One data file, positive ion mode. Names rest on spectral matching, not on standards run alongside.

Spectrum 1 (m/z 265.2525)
strong (>30%): 265.2524 [precursor] 69.0702 [C5H9+ (loss of C13H24O)] 83.0857 [C6H11+ (loss of C12H22O)] 97.1014 [C7H13+ (loss of C11H20O)] 95.0857 [C7H11+ (loss of C11H22O)] 81.0701 [C6H9+ (loss of C12H24O)] 247.2421 [C18H31+ (loss of H2O)] 121.1013 [C9H13+ (loss of C9H20O)] 135.1167 [C10H15+ (loss of C8H18O)]
medium (5-30%): 109.1014 [C8H13+ (loss of C10H20O)] 67.0547 [C5H7+ (loss of C13H26O)] 149.1326 [C11H17+ (loss of C7H16O)] 55.0547 [C4H7+] 57.0703 [C4H9+] 123.1171 [C9H15+ (loss of C9H18O)] 111.1170 [C8H15+ (loss of C10H18O)] 137.1330 [C10H17+ (loss of C8H16O)] 107.0858 [C8H11+ (loss of C10H22O)]
Result: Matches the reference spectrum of FA 18:1: C18H34O2, ion [M+H-H2O]+. Belongs to fatty acid. RT 489 s.

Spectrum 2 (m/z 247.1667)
strong (>30%): 124.0870 [C6H10N3+ (loss of C6H9N3)]
medium (5-30%): 237.8933 236.8958 242.8734 118.9673 214.8775 232.8883 119.9571
weak (<5%): 117.9596 231.8904
Result: The ion is C12H19N6+. RT 507 s.

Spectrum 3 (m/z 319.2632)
strong (>30%): 319.2624 [precursor] 121.1009 [C9H13+ (loss of C12H22O2)] 81.0701 [C6H9+] 117.9596 119.0857 [C9H11+] 95.0856 [C7H11+] 93.0701 [C7H9+]
medium (5-30%): 147.1165 [C11H15+ (loss of C10H20O2)] 287.2372 [C20H31O+ (loss of CH4O)] 135.1168 [C10H15+ (loss of C11H20O2)] 67.0546 [C5H7+] 245.2260 [C18H29+ (loss of C3H6O2)] 185.1329 203.1796 [C15H23+ (loss of C6H12O2)] 161.1325 [C12H17+ (loss of C9H18O2)] 133.1014 [C10H13+ (loss of C11H22O2)] 119.9575 235.1698 [C15H23O2+ (loss of C6H12)]
Result: The ion is C21H35O2+. RT 510 s.

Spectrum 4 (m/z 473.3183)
strong (>30%): 361.1931 [C21H30O3P+ (loss of C8H16)] 305.1305 [C17H22O3P+ (loss of C12H24)] 249.0684 [C13H14O3P+]
medium (5-30%): 417.2561 [C25H38O3P+ (loss of C4H8)] 57.0703 [C4H9+] 362.1963
Result: C29H46O3P+; most likely C29H45O3P as [M+H]+. No structure assigned. Class: Benzene and substituted derivatives. RT 528 s.
Structure candidates for C29H45O3P [M+H]+, most likely first: CC(C)(C)c1ccc(OP(C)(=O)Oc2ccc(C(C)(C)C)cc2C(C)(C)C)c(C(C)(C)C)c1: 0.25; bis(2,4-ditert-butylphenyl) methyl phosphite, COP(Oc1ccc(C(C)(C)C)cc1C(C)(C)C)Oc1ccc(C(C)(C)C)cc1C(C)(C)C: 0.14; Cc1cc(C(C)(C)C)c(OP(O)Oc2ccc(C(C)(C)C)cc2C(C)(C)C)c(C(C)(C)C)c1: 0.11; other: 0.50

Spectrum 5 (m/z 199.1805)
strong (>30%): 74.0967 [C4H12N+ (loss of C7H11NO)] 199.1805 [precursor]
medium (5-30%): 100.0757 [C5H10NO+ (loss of C6H13N)] 72.0447 [C3H6NO+ (loss of C8H17N)] 83.0858 [C6H11+ (loss of C5H12N2O)]
Result: C11H23N2O+; most likely C11H22N2O as [M+H]+. No structure assigned. Class: Organic carbonic acids and derivatives. RT 528 s.
Structure candidates for C11H22N2O [M+H]+, most likely first: 3-cyclohexyl-1,1-diethylurea, CCN(CC)C(=O)NC1CCCCC1: 0.20; other: 0.80

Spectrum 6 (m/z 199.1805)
strong (>30%): 74.0967 [C4H12N+ (loss of C7H11NO)]
medium (5-30%): 100.0758 [C5H10NO+ (loss of C6H13N)] 199.1805 [precursor]
Result: C11H23N2O+; most likely C11H22N2O as [M+H]+. No structure assigned. Class: Organic carbonic acids and derivatives. RT 558 s.
Structure candidates for C11H22N2O [M+H]+, most likely first: 3-cyclohexyl-1,1-diethylurea, CCN(CC)C(=O)NC1CCCCC1: 0.20; other: 0.80

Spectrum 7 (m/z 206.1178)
strong (>30%): 206.1179 [precursor] 58.0657 [C3H8N+ (loss of C9H8O2)] 123.0440 [C7H7O2+ (loss of C5H9N)]
medium (5-30%): 189.0908 [C12H13O2+ (loss of NH3)] 115.9642 149.0601 [C9H9O2+ (loss of C3H7N)] 165.0908 [C10H13O2+ (loss of C2H3N)] 161.0962 [C11H13O+ (loss of CH3NO)] 113.9636 116.0528 133.9747
weak (<5%): 131.9747 184.0021
Result: The ion is C12H16NO2+. RT 703 s.

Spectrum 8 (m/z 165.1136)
strong (>30%): 124.0871 [C6H10N3+ (loss of C2H3N)] 148.0870 [C8H10N3+ (loss of NH3)] 165.1138 [precursor] 83.0606 [C4H7N2+ (loss of C4H6N2)] 107.0605 [C6H7N2+ (loss of C2H6N2)] 115.9642 125.0823 [C5H9N4+ (loss of C3H4)]
medium (5-30%): 113.9638 142.9670 116.9721 133.9750 125.0712 149.0826 [C7H9N4+ (loss of CH4)] 72.9374 131.9747 123.0917 [C7H11N2+ (loss of CH2N2)] 66.0342 [C4H4N+ (loss of C4H9N3)] 59.0608 [C2H7N2+ (loss of C6H6N2)]
Result: The ion is C8H13N4+. RT 705 s.

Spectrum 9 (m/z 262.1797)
strong (>30%): 262.1801 [precursor]
medium (5-30%): 58.0657 [C3H8N+] 189.0911 [C12H13O2+ (loss of C4H11N)] 57.0704 [C4H9+]
weak (<5%): 245.1539 [C16H21O2+ (loss of NH3)] 179.1068 [C11H15O2+ (loss of C5H9N)] 90.9768 161.0958 [C11H13O+ (loss of C5H11NO)] 153.9218
Result: The ion is C16H24NO2+. RT 708 s.

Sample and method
Organism or sample type: Mus musculus
Acquired on: Q Exactive
This injection: extract: methanol-water (1:1); method: reverse phase C18, positive ESI, Q Exactive; material: liver
Dataset: ABX 3D Mouse Plates 1-16
Keywords: 3DMouse
Accession: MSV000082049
